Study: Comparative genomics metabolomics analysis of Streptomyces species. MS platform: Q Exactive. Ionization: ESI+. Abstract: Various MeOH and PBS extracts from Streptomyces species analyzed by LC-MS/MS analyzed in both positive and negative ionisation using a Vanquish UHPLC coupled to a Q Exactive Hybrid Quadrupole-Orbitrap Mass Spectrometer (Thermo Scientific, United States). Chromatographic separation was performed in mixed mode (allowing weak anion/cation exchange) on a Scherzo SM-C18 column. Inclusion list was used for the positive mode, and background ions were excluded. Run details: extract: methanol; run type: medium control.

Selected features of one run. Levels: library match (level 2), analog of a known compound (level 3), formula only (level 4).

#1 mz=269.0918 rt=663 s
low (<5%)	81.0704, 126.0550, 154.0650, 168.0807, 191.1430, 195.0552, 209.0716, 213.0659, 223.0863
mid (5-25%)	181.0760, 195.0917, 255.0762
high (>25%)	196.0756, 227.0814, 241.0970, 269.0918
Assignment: Composition C15H13N2O3+; not identified further. (p = 1.00)

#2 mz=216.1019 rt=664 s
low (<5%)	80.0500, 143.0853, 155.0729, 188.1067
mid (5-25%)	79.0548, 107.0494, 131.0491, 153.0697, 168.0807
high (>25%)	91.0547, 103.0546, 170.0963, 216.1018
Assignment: [M+H]+, C13H13NO2, O=C(O)C(Cc1ccccc1)n1cccc1, 3-phenyl-2-pyrrolylpropanoic acid [level 2] No standard was run, so an isomer is possible.

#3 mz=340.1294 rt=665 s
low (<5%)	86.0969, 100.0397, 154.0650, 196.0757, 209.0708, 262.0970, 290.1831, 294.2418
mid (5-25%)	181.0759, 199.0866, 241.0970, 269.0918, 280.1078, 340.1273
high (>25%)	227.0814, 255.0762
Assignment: Ion C18H18N3O4+, likely [M+H]+ of C18H17N3O4; structure open. Class: Harmala alkaloids. (p = 1.00).
Candidates for C18H17N3O4 [M+H]+, with the chance of each: COC(=O)C(C)NC(=O)c1cc2c([nH]c3ccccc32)c(C(C)=O)n1 (in silico) 0.21; none of these 0.79

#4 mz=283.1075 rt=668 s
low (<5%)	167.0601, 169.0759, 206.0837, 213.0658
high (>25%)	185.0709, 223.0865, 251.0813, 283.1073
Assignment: Ion C16H15N2O3+, likely [M+H]+ of C16H14N2O3; structure open. (p = 1.00).
Candidates for C16H14N2O3 [M+H]+, with the chance of each: COC(=O)CCC(=O)c1nccc2c1[nH]c1ccccc12 (in silico) 0.12; none of these 0.88

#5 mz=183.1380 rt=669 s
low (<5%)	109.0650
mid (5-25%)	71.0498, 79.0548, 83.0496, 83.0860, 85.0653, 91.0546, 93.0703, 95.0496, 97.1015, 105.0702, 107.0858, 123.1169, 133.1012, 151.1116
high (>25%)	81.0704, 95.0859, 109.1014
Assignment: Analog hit: 3-hydroxy-4-decenoic acid | CCCCCC=CC(O)CC(=O)O | [M+H-H2O]+ | delta +14.0157 | +CH2. That gives C11H19O2+. Most simply one more CH2 (methylated form or homolog), position undetermined. Treat the relationship as a lead only.

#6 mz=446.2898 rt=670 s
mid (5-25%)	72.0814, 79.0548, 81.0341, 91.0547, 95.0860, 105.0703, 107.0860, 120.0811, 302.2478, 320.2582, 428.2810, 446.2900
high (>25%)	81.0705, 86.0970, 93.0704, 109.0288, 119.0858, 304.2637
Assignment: Ion formula probably C26H40NO5+. (p = 0.88)

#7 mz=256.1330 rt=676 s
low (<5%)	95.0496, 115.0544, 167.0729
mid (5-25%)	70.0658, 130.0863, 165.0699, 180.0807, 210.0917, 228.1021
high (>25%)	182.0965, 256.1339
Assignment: Composition C16H18NO2+; not identified further. (p = 1.00)

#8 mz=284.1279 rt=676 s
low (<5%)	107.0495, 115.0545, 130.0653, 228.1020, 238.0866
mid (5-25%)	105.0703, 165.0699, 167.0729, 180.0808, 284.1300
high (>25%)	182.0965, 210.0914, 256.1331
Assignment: Ion C17H18NO3+, likely [M+H]+ of C17H17NO3; structure open. (p = 0.95)

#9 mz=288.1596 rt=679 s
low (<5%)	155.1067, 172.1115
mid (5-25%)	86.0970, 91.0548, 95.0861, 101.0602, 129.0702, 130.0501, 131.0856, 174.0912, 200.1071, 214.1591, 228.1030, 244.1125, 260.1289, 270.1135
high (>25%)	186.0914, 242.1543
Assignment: Ion C17H22NO3+, likely [M+H]+ of C17H21NO3; structure open. (p = 0.91)

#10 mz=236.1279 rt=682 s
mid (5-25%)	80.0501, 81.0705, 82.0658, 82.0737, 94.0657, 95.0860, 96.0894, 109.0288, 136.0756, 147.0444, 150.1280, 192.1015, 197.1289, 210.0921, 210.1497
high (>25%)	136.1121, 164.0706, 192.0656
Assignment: Composition C13H18NO3+; not identified further. (p = 0.98)

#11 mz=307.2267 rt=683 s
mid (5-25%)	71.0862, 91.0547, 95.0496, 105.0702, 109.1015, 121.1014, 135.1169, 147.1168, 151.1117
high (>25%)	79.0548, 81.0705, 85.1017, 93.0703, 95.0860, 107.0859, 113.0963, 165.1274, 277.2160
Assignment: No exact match. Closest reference: FA 18:3;O ([M+H]+ 295.2268), shifted by +12.0000 (+C). Ion C19H31O3+, neutral C19H30O3. The scaffold is a hypothesis.

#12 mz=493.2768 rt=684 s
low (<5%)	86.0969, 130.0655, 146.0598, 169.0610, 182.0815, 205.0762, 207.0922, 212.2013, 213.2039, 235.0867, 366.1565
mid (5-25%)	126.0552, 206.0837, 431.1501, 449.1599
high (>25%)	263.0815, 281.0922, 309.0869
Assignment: No annotation.

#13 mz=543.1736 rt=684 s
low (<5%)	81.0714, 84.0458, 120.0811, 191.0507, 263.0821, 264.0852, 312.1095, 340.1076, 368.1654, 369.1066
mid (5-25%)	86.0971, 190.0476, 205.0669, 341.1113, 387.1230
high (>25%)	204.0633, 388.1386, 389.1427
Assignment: Not annotated.

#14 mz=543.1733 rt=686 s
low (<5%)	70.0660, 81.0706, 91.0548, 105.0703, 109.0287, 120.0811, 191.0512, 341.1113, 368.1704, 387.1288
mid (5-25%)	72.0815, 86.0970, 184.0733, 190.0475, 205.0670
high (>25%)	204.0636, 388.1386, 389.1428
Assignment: Unknown.

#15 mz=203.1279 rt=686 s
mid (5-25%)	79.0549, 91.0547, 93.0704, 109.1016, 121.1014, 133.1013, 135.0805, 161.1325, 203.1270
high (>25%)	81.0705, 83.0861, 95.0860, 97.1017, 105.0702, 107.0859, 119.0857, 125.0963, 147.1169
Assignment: Ion C10H19O4+, likely [M+H]+ of C10H18O4; structure open. (p = 0.98).
Candidates for C10H18O4 [M+H]+, with the chance of each: COC(=O)CCCCCCCC(=O)O 0.16; Sebacic acid, O=C(O)CCCCCCCCC(=O)O 0.15; none of these 0.69

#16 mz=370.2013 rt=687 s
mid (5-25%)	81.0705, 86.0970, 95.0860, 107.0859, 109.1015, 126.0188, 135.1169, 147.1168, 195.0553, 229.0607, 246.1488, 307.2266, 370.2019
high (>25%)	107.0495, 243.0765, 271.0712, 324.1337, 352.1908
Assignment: Composition C22H28NO4+; not identified further. (p = 1.00)

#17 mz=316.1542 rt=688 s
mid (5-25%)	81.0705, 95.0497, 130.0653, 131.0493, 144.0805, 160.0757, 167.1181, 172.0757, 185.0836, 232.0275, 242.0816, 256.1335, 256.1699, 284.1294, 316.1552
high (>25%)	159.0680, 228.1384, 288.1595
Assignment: Composition C18H22NO4+; not identified further. (p = 0.98)

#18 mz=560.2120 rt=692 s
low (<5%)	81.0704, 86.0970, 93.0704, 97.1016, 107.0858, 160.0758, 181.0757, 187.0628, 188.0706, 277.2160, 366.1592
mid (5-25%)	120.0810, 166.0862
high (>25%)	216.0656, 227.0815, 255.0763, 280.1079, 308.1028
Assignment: Unassigned.

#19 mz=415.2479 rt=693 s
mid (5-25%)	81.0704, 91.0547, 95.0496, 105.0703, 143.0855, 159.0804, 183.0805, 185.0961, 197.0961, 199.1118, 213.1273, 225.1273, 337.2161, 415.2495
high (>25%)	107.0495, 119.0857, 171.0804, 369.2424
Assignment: Composition C25H35O5+; not identified further. (p = 0.94)

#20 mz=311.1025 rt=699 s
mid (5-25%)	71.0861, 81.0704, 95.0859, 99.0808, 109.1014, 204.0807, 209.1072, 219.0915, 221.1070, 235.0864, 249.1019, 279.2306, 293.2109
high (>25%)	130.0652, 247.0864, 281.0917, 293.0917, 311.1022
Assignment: Ion C17H15N2O4+, likely [M+H]+ of C17H14N2O4; structure open. (p = 0.71)

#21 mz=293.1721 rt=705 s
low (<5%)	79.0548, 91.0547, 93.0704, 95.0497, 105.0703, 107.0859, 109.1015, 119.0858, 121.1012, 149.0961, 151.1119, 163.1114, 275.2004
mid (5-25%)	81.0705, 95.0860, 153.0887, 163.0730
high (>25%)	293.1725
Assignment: Ion C15H26NaO4+, likely [M+Na]+ of C15H26O4; structure open. (p = 0.95)

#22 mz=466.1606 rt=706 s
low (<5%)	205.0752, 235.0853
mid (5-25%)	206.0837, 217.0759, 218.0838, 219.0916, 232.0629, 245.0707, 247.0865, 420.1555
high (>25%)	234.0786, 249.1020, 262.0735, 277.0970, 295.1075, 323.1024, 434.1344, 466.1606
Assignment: Formula C24H23N3O7 ([M+H]+), rings plus double bonds: 15. No structure assigned.

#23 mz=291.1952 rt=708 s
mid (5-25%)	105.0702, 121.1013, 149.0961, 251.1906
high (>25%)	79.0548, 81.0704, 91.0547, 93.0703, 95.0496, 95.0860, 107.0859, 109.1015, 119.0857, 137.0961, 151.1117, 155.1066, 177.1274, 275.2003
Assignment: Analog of FA 18:4; mass difference +13.9793, +O -H2. Ion C18H27O3+, neutral C18H26O3. The formula is firmer than the structure.

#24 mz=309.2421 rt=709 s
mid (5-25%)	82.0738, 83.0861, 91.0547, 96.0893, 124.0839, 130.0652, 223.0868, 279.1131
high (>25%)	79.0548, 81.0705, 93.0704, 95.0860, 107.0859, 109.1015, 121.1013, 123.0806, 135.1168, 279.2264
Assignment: Composition C19H33O3+; not identified further. (p = 1.00)

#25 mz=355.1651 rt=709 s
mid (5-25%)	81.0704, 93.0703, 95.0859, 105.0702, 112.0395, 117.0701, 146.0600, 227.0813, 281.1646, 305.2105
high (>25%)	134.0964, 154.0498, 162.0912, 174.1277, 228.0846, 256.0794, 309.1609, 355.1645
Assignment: Ion C20H23N2O4+, likely [M+H]+ of C20H22N2O4; structure open. (p = 0.84)

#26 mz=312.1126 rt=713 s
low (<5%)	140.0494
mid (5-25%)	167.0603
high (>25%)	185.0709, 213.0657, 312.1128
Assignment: Ion C20H14N3O+, likely [M+H]+ of C20H13N3O; structure open. (p = 0.99).
Candidates for C20H13N3O [M+H]+, with the chance of each: (1H-Indol-3-yl)(9H-pyrido[3,4-b]indol-1-yl)methanone, O=C(c1c[nH]c2ccccc12)c1nccc2c1[nH]c1ccccc12 0.16; Marinoquinoline F, O=C(c1c[nH]c2ccccc12)c1nc2ccccc2c2cc[nH]c12 0.10; none of these 0.74

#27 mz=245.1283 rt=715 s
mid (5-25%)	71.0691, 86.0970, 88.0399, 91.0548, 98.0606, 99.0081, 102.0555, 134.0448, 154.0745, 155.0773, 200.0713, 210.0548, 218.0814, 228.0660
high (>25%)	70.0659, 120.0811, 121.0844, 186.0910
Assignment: Composition C14H17N2O2+; not identified further. (p = 0.99)

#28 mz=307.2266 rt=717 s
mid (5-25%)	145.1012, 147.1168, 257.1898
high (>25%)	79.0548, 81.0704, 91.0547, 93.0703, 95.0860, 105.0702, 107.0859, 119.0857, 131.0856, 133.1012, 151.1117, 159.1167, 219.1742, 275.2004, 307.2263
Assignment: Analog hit: FA 18:2;O3 | [M+H-2H2O]+ | delta +14.0157 | +CH2. Ion formula C19H31O3+. The link is tentative.

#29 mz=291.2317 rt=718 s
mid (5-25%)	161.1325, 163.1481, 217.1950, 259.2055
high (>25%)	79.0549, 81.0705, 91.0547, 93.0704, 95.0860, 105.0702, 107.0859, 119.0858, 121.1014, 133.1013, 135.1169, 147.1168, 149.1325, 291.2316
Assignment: Composition C19H31O2+; not identified further. Class: Fatty Acyls. (p = 1.00)
